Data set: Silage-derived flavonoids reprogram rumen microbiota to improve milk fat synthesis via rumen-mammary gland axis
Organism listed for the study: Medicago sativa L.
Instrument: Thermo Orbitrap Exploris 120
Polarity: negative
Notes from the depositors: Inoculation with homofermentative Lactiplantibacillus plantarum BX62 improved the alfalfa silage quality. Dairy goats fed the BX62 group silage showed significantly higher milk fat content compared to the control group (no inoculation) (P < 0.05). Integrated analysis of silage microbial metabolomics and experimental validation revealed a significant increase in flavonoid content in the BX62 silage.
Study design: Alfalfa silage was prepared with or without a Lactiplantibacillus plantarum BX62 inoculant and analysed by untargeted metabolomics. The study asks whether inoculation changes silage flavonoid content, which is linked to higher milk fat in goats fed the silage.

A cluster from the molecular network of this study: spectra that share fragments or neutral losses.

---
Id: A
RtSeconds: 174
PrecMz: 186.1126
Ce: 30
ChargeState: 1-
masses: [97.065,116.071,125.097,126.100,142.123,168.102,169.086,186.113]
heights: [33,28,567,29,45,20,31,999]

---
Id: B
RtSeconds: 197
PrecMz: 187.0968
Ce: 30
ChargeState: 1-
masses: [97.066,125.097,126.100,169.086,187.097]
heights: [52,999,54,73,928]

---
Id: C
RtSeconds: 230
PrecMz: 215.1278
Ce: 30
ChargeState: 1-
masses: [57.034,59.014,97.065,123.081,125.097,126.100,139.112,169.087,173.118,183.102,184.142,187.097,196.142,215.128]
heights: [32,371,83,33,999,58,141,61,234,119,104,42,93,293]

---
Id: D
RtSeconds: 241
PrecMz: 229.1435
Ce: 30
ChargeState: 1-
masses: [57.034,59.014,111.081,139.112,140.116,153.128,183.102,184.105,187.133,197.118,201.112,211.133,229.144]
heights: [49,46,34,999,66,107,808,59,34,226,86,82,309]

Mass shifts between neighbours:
B - A: 0.984 (+O -HN)
C - B: 28.031 (+C2H4)
D - C: 14.016 (+CH2)

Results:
B: [M-H]- of Azelaic acid (C9H16O4); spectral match. O=C(O)CCCCCCCC(=O)O
A: Composition C9H16NO3-; not identified further.
C: C11H19O4-; most likely C11H20O4 as [M-H]-. No structure assigned.
D: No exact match. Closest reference: Sebacic acid, O=C(O)CCCCCCCCC(=O)O ([M-H]- 201.1132), shifted by +28.0313 (+C2H4). Ion C12H21O4-, neutral C12H22O4. The link is tentative.
